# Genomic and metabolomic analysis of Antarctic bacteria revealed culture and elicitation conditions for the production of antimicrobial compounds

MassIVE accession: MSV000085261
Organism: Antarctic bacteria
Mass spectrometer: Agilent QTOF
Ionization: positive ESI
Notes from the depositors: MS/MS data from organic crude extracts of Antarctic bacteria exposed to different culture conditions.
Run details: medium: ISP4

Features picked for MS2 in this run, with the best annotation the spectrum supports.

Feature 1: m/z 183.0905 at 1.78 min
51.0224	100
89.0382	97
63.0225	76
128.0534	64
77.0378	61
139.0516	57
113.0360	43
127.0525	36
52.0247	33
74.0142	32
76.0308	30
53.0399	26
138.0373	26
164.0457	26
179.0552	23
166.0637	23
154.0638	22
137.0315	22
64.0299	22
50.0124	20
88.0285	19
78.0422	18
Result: C12H11N2+; most likely C12H10N2 as [M+H]+. No structure assigned. Confidence 0.95.
Fragment ions: 51.0224 = C4H3+; 53.0399 = C4H5+; 63.0225 = C5H3+; 77.0378 = C6H5+; 89.0382 = C7H5+ (C5H6N2 lost); 127.0525 = C10H7+ (C2H4N2 lost); 154.0638 = C11H8N+ (CH3N lost); 166.0637 = C12H8N+ (NH3 lost)

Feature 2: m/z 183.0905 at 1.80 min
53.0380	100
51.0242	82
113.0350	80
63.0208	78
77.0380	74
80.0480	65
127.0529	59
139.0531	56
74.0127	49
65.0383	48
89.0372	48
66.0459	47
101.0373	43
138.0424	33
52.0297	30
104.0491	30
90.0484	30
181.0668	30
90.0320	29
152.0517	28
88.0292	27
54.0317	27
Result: C12H11N2+; most likely C12H10N2 as [M+H]+. No structure assigned. Confidence 0.93.
Structure candidates for C12H10N2 [M+H]+, most likely first: 0.25 5,10-dihydrophenazine, c1ccc2c(c1)Nc1ccccc1N2; 0.04 4-N-phenylcyclohexa-2,5-diene-1,4-diimine, N=C1C=CC(=Nc2ccccc2)C=C1; 0.04 9H-carbazol-3-amine, Nc1ccc2[nH]c3ccccc3c2c1; 0.67 not listed
Fragment ions: 51.0242 = C4H3+; 53.0380 = C4H5+; 65.0383 = C5H5+; 77.0380 = C6H5+; 80.0480 = C5H6N+; 89.0372 = C7H5+ (C5H6N2 lost); 90.0320 = C6H4N+ (C6H7N lost); 101.0373 = C8H5+ (C4H6N2 lost); 104.0491 = C7H6N+ (C5H5N lost); 127.0529 = C10H7+ (C2H4N2 lost); 139.0531 = C11H7+ (CH4N2 lost)

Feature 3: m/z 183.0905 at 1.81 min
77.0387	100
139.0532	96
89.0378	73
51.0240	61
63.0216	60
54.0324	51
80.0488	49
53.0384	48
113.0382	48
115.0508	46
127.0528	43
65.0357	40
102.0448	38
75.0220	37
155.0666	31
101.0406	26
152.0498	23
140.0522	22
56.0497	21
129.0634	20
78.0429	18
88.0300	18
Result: C12H11N2+; most likely C12H10N2 as [M+H]+. No structure assigned. Confidence 0.96.
Structure candidates for C12H10N2 [M+H]+, most likely first: 0.07 5,10-dihydrophenazine, c1ccc2c(c1)Nc1ccccc1N2; 0.05 9H-carbazol-3-amine, Nc1ccc2[nH]c3ccccc3c2c1; 0.88 not listed
Fragment ions: 51.0240 = C4H3+; 53.0384 = C4H5+; 54.0324 = C3H4N+; 56.0497 = C3H6N+; 63.0216 = C5H3+; 77.0387 = C6H5+; 80.0488 = C5H6N+; 89.0378 = C7H5+ (C5H6N2 lost); 113.0382 = C9H5+ (C3H6N2 lost); 127.0528 = C10H7+ (C2H4N2 lost); 139.0532 = C11H7+ (CH4N2 lost); 152.0498 = C11H6N+ (CH5N lost)

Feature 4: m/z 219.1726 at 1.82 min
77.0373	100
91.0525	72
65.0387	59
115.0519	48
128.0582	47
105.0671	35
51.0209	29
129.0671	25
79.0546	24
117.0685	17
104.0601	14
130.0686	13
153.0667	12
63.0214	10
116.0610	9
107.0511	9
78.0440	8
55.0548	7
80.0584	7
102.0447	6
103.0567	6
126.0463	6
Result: The ion is C15H23O+. Confidence 0.99.
Fragment ions: 55.0548 = C4H7+; 63.0214 = C5H3+; 65.0387 = C5H5+; 77.0373 = C6H5+; 79.0546 = C6H7+; 91.0525 = C7H7+; 117.0685 = C9H9+

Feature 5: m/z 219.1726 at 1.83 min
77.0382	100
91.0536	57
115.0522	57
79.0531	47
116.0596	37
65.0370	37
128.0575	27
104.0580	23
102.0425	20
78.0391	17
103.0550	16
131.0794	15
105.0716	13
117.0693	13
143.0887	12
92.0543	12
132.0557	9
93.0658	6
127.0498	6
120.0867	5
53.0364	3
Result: The ion is C15H23O+. Confidence 0.99.
Fragment ions: 65.0370 = C5H5+; 77.0382 = C6H5+; 79.0531 = C6H7+; 91.0536 = C7H7+; 103.0550 = C8H7+; 117.0693 = C9H9+

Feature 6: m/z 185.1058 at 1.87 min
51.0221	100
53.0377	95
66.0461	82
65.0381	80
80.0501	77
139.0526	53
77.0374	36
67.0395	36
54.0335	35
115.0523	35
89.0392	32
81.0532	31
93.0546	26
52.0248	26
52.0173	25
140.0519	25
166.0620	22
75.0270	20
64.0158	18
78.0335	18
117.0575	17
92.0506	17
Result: C12H13N2+; most likely C12H12N2 as [M+H]+. No structure assigned. Confidence 0.97.
Fragment ions: 51.0221 = C4H3+; 52.0173 = C3H2N+; 53.0377 = C4H5+; 54.0335 = C3H4N+; 65.0381 = C5H5+; 77.0374 = C6H5+; 78.0335 = C5H4N+; 80.0501 = C5H6N+; 89.0392 = C7H5+ (C5H8N2 lost); 92.0506 = C6H6N+ (C6H7N lost); 115.0523 = C9H7+ (C3H6N2 lost); 139.0526 = C11H7+ (CH6N2 lost)

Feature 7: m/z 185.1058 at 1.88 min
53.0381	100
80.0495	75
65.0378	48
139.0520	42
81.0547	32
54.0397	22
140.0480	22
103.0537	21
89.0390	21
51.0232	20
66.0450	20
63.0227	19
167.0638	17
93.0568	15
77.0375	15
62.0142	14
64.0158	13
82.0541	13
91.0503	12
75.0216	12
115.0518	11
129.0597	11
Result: C12H13N2+; most likely C12H12N2 as [M+H]+. No structure assigned. Confidence 0.96.
Fragment ions: 51.0232 = C4H3+; 53.0381 = C4H5+; 63.0227 = C5H3+; 65.0378 = C5H5+; 77.0375 = C6H5+; 80.0495 = C5H6N+; 89.0390 = C7H5+ (C5H8N2 lost); 103.0537 = C8H7+ (C4H6N2 lost); 140.0480 = C10H6N+ (C2H7N lost)

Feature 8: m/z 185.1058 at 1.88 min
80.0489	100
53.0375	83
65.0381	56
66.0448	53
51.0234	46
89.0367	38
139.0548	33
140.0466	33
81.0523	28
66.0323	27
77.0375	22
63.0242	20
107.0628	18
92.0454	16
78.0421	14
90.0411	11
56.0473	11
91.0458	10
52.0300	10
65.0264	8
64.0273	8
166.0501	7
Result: C12H13N2+; most likely C12H12N2 as [M+H]+. No structure assigned. Confidence 0.97.
Fragment ions: 51.0234 = C4H3+; 53.0375 = C4H5+; 63.0242 = C5H3+; 65.0381 = C5H5+; 66.0323 = C4H4N+; 77.0375 = C6H5+; 80.0489 = C5H6N+; 89.0367 = C7H5+ (C5H8N2 lost); 139.0548 = C11H7+ (CH6N2 lost)

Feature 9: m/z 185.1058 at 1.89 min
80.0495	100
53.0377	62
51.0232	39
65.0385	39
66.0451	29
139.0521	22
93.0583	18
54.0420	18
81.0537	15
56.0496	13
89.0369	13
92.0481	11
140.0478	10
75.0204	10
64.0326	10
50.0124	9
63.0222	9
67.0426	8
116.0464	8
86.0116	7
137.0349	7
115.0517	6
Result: C12H13N2+; most likely C12H12N2 as [M+H]+. No structure assigned. Confidence 0.99.
Fragment ions: 51.0232 = C4H3+; 53.0377 = C4H5+; 56.0496 = C3H6N+; 63.0222 = C5H3+; 65.0385 = C5H5+; 80.0495 = C5H6N+; 89.0369 = C7H5+ (C5H8N2 lost); 92.0481 = C6H6N+ (C6H7N lost); 139.0521 = C11H7+ (CH6N2 lost); 140.0478 = C10H6N+ (C2H7N lost)

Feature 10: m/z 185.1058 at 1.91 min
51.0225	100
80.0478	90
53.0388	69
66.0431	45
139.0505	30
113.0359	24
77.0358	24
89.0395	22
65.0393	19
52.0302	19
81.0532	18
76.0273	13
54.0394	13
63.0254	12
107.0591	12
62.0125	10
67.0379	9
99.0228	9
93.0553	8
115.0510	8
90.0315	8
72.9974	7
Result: C12H13N2+; most likely C12H12N2 as [M+H]+. No structure assigned. Confidence 0.98.
Fragment ions: 51.0225 = C4H3+; 53.0388 = C4H5+; 65.0393 = C5H5+; 80.0478 = C5H6N+; 89.0395 = C7H5+ (C5H8N2 lost); 107.0591 = C6H7N2+ (C6H6 lost)

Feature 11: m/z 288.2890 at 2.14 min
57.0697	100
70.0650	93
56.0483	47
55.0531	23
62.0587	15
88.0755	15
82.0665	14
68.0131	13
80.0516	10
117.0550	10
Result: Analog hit: Lauryldiethanolamine | CCCCCCCCCCCCN(CCO)CCO | [M+H]+ | delta +14.0157 | +CH2. (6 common, 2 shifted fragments) Formula C17H37NO2, [M+H]+. The scaffold is a hypothesis.
Fragment ions: 55.0531 = C4H7+; 56.0483 = C3H6N+; 57.0697 = C4H9+; 62.0587 = C2H8NO+; 70.0650 = C4H8N+; 82.0665 = C5H8N+; 88.0755 = C4H10NO+

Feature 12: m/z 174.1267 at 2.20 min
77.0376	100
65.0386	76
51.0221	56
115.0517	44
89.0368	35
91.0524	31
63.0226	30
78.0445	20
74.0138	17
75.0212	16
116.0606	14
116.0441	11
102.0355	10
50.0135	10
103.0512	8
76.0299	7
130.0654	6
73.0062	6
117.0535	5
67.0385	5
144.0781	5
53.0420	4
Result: The ion is C12H16N+. Confidence 1.00.
Fragment ions: 51.0221 = C4H3+; 63.0226 = C5H3+; 65.0386 = C5H5+; 77.0376 = C6H5+ (C6H11N lost); 89.0368 = C7H5+ (C5H11N lost); 91.0524 = C7H7+ (C5H9N lost); 130.0654 = C9H8N+ (C3H8 lost)
